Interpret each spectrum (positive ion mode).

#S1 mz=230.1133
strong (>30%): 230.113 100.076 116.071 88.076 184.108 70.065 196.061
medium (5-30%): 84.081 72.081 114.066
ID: Ion C9H16N3O4+, likely [M+H]+ of C9H15N3O4; structure open. (p = 0.88). Eluted at 0.3 min.
Peak assignments: 230.113 precursor; 184.108 C8H14N3O2+; 116.071 C5H10NO2+; 114.066 C4H8N3O+; 100.076 C5H10NO+; 88.076 C4H10NO+; 84.081 C5H10N+; 72.081 C4H10N+; 70.065 C4H8N+
Candidates for C9H15N3O4 [M+H]+, with the chance of each: asparagylproline, NC(=O)CC(N)C(=O)N1CCCC1C(=O)O 0.48; not listed 0.52

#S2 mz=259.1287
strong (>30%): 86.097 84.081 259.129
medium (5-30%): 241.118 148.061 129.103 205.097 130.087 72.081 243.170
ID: Ion C11H19N2O5+, likely [M+H]+ of C11H18N2O5; structure open. Class: Carboxylic acids and derivatives. (p = 0.95). Eluted at 0.3 min.
Peak assignments: 259.129 precursor; 241.118 C11H17N2O4+; 205.097 C11H13N2O2+; 148.061 C5H10NO4+; 130.087 C6H12NO2+; 129.103 C6H13N2O+; 86.097 C5H12N+; 84.081 C5H10N+; 72.081 C4H10N+

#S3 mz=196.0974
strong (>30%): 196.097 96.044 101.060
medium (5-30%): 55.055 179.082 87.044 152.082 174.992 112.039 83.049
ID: Composition C10H14NO3+; not identified further. (p = 0.99). Eluted at 0.3 min.
Peak assignments: 196.097 precursor; 112.039 C5H6NO2+; 101.060 C5H9O2+; 96.044 C5H6NO+; 87.044 C4H7O2+; 83.049 C5H7O+; 55.055 C4H7+
Candidates for C10H13NO3 [M+H]+, with the chance of each: 5-(4-oxo-1-pyridinyl)pentanoic acid, O=C(O)CCCCn1ccc(=O)cc1 0.14; O=C([O-])CCCC[n+]1cccc(O)c1 (in silico) 0.03; not listed 0.83

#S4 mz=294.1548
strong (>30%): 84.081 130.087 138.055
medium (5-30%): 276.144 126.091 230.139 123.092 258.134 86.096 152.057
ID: Ion C12H24NO7+, likely [M+H]+ of C12H23NO7; structure open. (p = 0.94). Eluted at 0.4 min.
Peak assignments: 276.144 C12H22NO6+; 258.134 C12H20NO5+; 230.139 C11H20NO4+; 138.055 C7H8NO2+; 130.087 C6H12NO2+; 126.091 C7H12NO+; 86.096 C5H12N+; 84.081 C5H10N+

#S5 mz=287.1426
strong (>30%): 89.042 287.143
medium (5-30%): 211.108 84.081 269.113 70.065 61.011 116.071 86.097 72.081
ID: Best ion formula, uncertain: C13H23N2O3S+. (p = 0.66). Eluted at 0.4 min.
Peak assignments: 287.143 precursor; 211.108 C10H15N2O3+; 116.071 C5H10NO2+; 89.042 C4H9S+; 86.097 C5H12N+; 84.081 C5H10N+; 72.081 C4H10N+; 70.065 C4H8N+; 61.011 C2H5S+

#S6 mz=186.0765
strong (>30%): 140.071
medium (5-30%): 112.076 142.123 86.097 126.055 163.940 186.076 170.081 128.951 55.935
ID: Composition C8H12NO4+; not identified further. (p = 1.00). Eluted at 0.4 min.
Peak assignments: 186.076 precursor; 140.071 C7H10NO2+; 126.055 C6H8NO2+; 112.076 C6H10NO+; 86.097 C5H12N+

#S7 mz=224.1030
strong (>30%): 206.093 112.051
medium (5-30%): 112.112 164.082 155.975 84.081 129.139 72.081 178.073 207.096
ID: Composition C10H14N3O3+; not identified further. (p = 0.97). Eluted at 0.4 min.
Peak assignments: 206.093 C10H12N3O2+; 164.082 C8H10N3O+; 112.112 C7H14N+; 112.051 C4H6N3O+; 84.081 C5H10N+; 72.081 C4H10N+

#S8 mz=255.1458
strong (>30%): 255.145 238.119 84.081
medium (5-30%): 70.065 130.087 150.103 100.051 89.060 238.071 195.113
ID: Best ion formula, uncertain: C11H19N4O3+. (p = 0.53). Eluted at 0.5 min.
Peak assignments: 255.145 precursor; 238.119 C11H16N3O3+; 195.113 C10H15N2O2+; 150.103 C8H12N3+; 130.087 C6H12NO2+; 100.051 C3H6N3O+; 84.081 C5H10N+; 70.065 C4H8N+

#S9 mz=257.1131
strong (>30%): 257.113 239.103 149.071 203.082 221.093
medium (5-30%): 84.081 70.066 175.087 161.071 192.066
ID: Ion C11H17N2O5+, likely [M+H]+ of C11H16N2O5; structure open. (p = 0.87). Eluted at 0.5 min.
Peak assignments: 257.113 precursor; 239.103 C11H15N2O4+; 221.093 C11H13N2O3+; 203.082 C11H11N2O2+; 192.066 C10H10NO3+; 175.087 C10H11N2O+; 161.071 C9H9N2O+; 149.071 C8H9N2O+; 84.081 C5H10N+; 70.066 C4H8N+

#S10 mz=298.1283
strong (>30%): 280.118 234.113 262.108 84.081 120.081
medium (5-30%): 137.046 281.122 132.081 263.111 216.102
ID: Ion C14H20NO6+, likely [M+H]+ of C14H19NO6; structure open. Class: Carboxylic acids and derivatives. (p = 0.92). Eluted at 0.5 min.
Peak assignments: 280.118 C14H18NO5+; 262.108 C14H16NO4+; 234.113 C13H16NO3+; 216.102 C13H14NO2+; 132.081 C9H10N+; 120.081 C8H10N+; 84.081 C5H10N+
Candidates for C14H19NO6 [M+H]+, with the chance of each: O=C(O)C(Cc1ccccc1)NCC1(O)OCC(O)C1O 0.24; O=C(O)C(Cc1ccccc1)NCC(=O)C(O)C(O)CO 0.19; not listed 0.57

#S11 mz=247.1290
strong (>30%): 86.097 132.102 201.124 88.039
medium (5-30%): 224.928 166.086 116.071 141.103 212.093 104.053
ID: [M+H]+ of C10H18N2O5. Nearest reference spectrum aspartylleucine, CC(C)CC(NC(=O)C(N)CC(=O)O)C(=O)O; the fit is partial, so an isomer is as likely. Eluted at 0.6 min.
Peak assignments: 212.093 C10H14NO4+; 201.124 C9H17N2O3+; 166.086 C9H12NO2+; 141.103 C7H13N2O+; 132.102 C6H14NO2+; 116.071 C5H10NO2+; 88.039 C3H6NO2+; 86.097 C5H12N+

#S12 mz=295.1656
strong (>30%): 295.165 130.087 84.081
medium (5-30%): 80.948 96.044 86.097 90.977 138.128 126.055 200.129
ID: Composition C15H23N2O4+; not identified further. Class: Carboxylic acids and derivatives. (p = 0.92). Eluted at 0.7 min.
Peak assignments: 295.165 precursor; 200.129 C10H18NO3+; 138.128 C9H16N+; 130.087 C6H12NO2+; 126.055 C6H8NO2+; 96.044 C5H6NO+; 86.097 C5H12N+; 84.081 C5H10N+

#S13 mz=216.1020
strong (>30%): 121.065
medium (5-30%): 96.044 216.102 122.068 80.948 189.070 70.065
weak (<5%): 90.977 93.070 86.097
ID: Composition C13H14NO2+; not identified further. (p = 0.99). Eluted at 0.8 min.
Peak assignments: 216.102 precursor; 121.065 C8H9O+; 96.044 C5H6NO+; 70.065 C4H8N+

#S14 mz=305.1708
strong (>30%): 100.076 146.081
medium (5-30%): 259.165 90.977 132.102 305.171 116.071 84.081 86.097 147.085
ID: Ion C13H25N2O6+, likely [M+H]+ of C13H24N2O6; structure open. Class: Carboxylic acids and derivatives. (p = 0.95). Eluted at 1.0 min.
Peak assignments: 305.171 precursor; 259.165 C12H23N2O4+; 146.081 C6H12NO3+; 132.102 C6H14NO2+; 116.071 C5H10NO2+; 100.076 C5H10NO+; 86.097 C5H12N+; 84.081 C5H10N+
Candidates for C13H24N2O6 [M+H]+, with the chance of each: CCC(C)C(NC(=O)C(NC(C)C(=O)O)C(C)O)C(=O)O (in silico) 0.05; CCC(C)C(NC(=O)C(C)NC(C(=O)O)C(C)O)C(=O)O (in silico) 0.05; not listed 0.90

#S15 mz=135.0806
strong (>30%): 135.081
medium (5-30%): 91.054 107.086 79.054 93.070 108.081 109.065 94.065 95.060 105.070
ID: Composition C9H11O+; not identified further. (p = 1.00). Eluted at 1.4 min.
Peak assignments: 135.081 precursor; 109.065 C7H9O+; 107.086 C8H11+; 105.070 C8H9+; 93.070 C7H9+; 91.054 C7H7+; 79.054 C6H7+

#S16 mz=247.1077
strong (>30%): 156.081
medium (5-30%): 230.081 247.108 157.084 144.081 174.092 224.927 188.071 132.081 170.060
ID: Ion C13H15N2O3+, likely [M+H]+ of C13H14N2O3; structure open. (p = 0.89). Eluted at 1.7 min.
Peak assignments: 247.108 precursor; 230.081 C13H12NO3+; 188.071 C11H10NO2+; 174.092 C11H12NO+; 170.060 C11H8NO+; 156.081 C11H10N+; 144.081 C10H10N+; 132.081 C9H10N+
Candidates for C13H14N2O3 [M+H]+, with the chance of each: O=C(O)C1Cc2c([nH]c3ccccc23)C(CO)N1 0.28; N-Acetyltryptophan, CC(=O)NC(Cc1c[nH]c2ccccc12)C(=O)O 0.04; not listed 0.68

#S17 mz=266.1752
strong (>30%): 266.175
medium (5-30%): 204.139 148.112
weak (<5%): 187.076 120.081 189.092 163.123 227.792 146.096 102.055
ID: Composition C15H24NO3+; not identified further. (p = 0.90). Eluted at 2.3 min.
Peak assignments: 266.175 precursor; 204.139 C13H18NO+; 189.092 C12H13O2+; 148.112 C10H14N+; 146.096 C10H12N+; 120.081 C8H10N+; 102.055 C4H8NO2+

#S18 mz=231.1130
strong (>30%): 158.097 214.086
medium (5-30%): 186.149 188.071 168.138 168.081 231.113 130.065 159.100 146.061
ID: C13H14N2O2, [M+H]+: Tetrahydroharman-3-carboxylic acid or an isomer (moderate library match). CC1NC(C(=O)O)Cc2c1[nH]c1ccccc21. Class: Harmala alkaloids. Eluted at 2.3 min.
Peak assignments: 231.113 precursor; 214.086 C13H12NO2+; 188.071 C11H10NO2+; 168.081 C12H10N+; 158.097 C11H12N+; 146.061 C9H8NO+; 130.065 C9H8N+

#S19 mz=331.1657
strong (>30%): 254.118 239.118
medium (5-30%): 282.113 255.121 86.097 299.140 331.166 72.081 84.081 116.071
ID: Best formula C18H22N2O4 as [M+H]+; not identified further. Eluted at 2.3 min.
Peak assignments: 331.166 precursor; 299.140 C17H19N2O3+; 282.113 C17H16NO3+; 254.118 C16H16NO2+; 239.118 C15H15N2O+; 116.071 C5H10NO2+; 86.097 C5H12N+; 84.081 C5H10N+; 72.081 C4H10N+

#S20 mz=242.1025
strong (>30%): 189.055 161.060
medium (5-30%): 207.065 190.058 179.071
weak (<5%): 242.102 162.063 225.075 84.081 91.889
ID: Composition C11H16NO5+; not identified further. (p = 1.00). Eluted at 2.4 min.
Peak assignments: 242.102 precursor; 207.065 C11H11O4+; 189.055 C11H9O3+; 179.071 C10H11O3+; 161.060 C10H9O2+

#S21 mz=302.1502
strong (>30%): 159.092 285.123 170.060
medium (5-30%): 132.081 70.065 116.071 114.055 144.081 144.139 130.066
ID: [M+H]+ of C16H19N3O3. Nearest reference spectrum trp-pro, NC(Cc1c[nH]c2ccccc12)C(=O)N1CCCC1C(=O)O; the fit is partial, so an isomer is as likely. Class: Carboxylic acids and derivatives. Eluted at 2.4 min.
Peak assignments: 285.123 C16H17N2O3+; 170.060 C11H8NO+; 159.092 C10H11N2+; 144.081 C10H10N+; 132.081 C9H10N+

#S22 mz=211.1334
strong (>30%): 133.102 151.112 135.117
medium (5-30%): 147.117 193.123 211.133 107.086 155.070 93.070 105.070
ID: [M+H]+ of C12H18O3. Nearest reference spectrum Jasmonic acid, CCC=CCC1C(=O)CCC1CC(=O)O; the fit is partial, so an isomer is as likely. (Lipids and lipid-like molecules > Fatty Acyls). Eluted at 2.6 min.
Peak assignments: 211.133 precursor; 193.123 C12H17O2+; 155.070 C8H11O3+; 151.112 C10H15O+; 147.117 C11H15+; 133.102 C10H13+; 107.086 C8H11+; 105.070 C8H9+; 93.070 C7H9+

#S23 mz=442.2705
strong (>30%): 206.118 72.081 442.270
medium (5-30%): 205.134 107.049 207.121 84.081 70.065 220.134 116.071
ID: Ion C25H36N3O4+, likely [M+H]+ of C25H35N3O4; structure open. Class: Phenols. (p = 0.94). Eluted at 2.6 min.
Peak assignments: 442.270 precursor; 220.134 C13H18NO2+; 206.118 C12H16NO2+; 205.134 C12H17N2O+; 116.071 C5H10NO2+; 107.049 C7H7O+; 84.081 C5H10N+; 72.081 C4H10N+; 70.065 C4H8N+
Candidates for C25H35N3O4 [M+H]+, with the chance of each: NCCCCN(CCCNC(=O)CCc1ccc(O)cc1)C(=O)CCc1ccc(O)cc1 (in silico) 0.17; O=C(CCc1ccc(O)cc1)NCCCCNCCCNC(=O)CCc1ccc(O)cc1 (in silico) 0.03; not listed 0.80

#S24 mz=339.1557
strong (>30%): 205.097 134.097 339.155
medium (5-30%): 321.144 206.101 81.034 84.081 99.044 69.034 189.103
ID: Ion C16H23N2O6+, likely [M+H]+ of C16H22N2O6; structure open. (p = 0.79). Eluted at 2.7 min.
Peak assignments: 339.155 precursor; 321.144 C16H21N2O5+; 205.097 C11H13N2O2+; 189.103 C11H13N2O+; 134.097 C9H12N+; 99.044 C5H7O2+; 84.081 C5H10N+; 81.034 C5H5O+; 69.034 C4H5O+
Candidates for C16H22N2O6 [M+H]+, with the chance of each: Cc1cc2c(cc1C)n(CC(O)C(O)C(O)CO)c(=O)c(=O)n2C (in silico) 0.17; not listed 0.83

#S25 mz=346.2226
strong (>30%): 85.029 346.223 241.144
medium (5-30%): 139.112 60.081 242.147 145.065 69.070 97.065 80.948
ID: Level 3: CAR 10:1;O2 | C17H31NO6 | [M+H]+. Eluted at 2.8 min.
Peak assignments: 346.223 precursor; 241.144 C13H21O4+; 145.065 C10H9O+; 139.112 C9H15O+; 97.065 C6H9O+; 85.029 C4H5O2+; 69.070 C5H9+; 60.081 C3H10N+

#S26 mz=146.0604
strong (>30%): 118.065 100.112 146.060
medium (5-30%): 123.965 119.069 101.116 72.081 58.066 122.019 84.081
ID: Composition C9H8NO+; not identified further. Class: Indoles and derivatives. (p = 1.00). Eluted at 2.9 min.
Peak assignments: 146.060 precursor; 118.065 C8H8N+

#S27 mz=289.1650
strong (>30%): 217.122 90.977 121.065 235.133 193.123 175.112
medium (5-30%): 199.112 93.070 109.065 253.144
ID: Ion C14H25O6+, likely [M+H]+ of C14H24O6; structure open. (p = 0.97). Eluted at 3.0 min.
Peak assignments: 253.144 C14H21O4+; 235.133 C14H19O3+; 217.122 C14H17O2+; 199.112 C14H15O+; 193.123 C12H17O2+; 175.112 C12H15O+; 121.065 C8H9O+; 109.065 C7H9O+; 93.070 C7H9+
Candidates for C14H24O6 [M+H]+, with the chance of each: 3,10-dihydroxy-4,9-dimethyldodec-6-enedioic acid, CC(CC=CCC(C)C(O)CC(=O)O)C(O)CC(=O)O 0.30; not listed 0.70

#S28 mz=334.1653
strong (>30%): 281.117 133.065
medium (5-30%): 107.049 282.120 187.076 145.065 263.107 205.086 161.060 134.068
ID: Ion C18H24NO5+, likely [M+NH4]+ of C18H20O5; structure open. (p = 0.98). Eluted at 3.0 min.
Peak assignments: 281.117 C18H17O3+; 263.107 C18H15O2+; 205.086 C12H13O3+; 187.076 C12H11O2+; 161.060 C10H9O2+; 145.065 C10H9O+; 133.065 C9H9O+; 107.049 C7H7O+

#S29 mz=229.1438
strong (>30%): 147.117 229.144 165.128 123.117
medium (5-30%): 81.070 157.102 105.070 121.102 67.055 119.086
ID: [M+H]+ of C12H20O4. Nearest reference: FA 12:2;O2; the fit is partial. Only the carbons, unsaturation and extra oxygens of the chain are known. Eluted at 3.1 min.
Peak assignments: 229.144 precursor; 165.128 C11H17O+; 157.102 C12H13+; 147.117 C11H15+; 123.117 C9H15+; 121.102 C9H13+; 119.086 C9H11+; 105.070 C8H9+; 81.070 C6H9+; 67.055 C5H7+

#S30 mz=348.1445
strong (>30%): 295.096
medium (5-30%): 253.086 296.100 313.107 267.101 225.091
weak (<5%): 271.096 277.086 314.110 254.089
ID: Ion C18H22NO6+, likely [M+NH4]+ of C18H18O6; structure open. (p = 0.95). Eluted at 3.1 min.
Peak assignments: 313.107 C18H17O5+; 295.096 C18H15O4+; 267.101 C17H15O3+; 253.086 C16H13O3+; 225.091 C15H13O2+
Candidates for C18H18O6 [M+NH4]+, with the chance of each: O=C(O)CCc1ccc(Oc2cc(CCC(=O)O)ccc2O)cc1 0.09; O=C(O)CCc1ccc(O)c(-c2cc(CCC(=O)O)ccc2O)c1 0.08; O=C(O)CC(c1cccc(O)c1)C(CC(=O)O)c1cccc(O)c1 (in silico) 0.03; not listed 0.80

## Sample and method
Sample origin: Mus musculus
Acquired on: Q Exactive
Material: feces
Data set: Mono-Colonized GF Reporter Mice
Tags: Germ-free, Mouse
Repository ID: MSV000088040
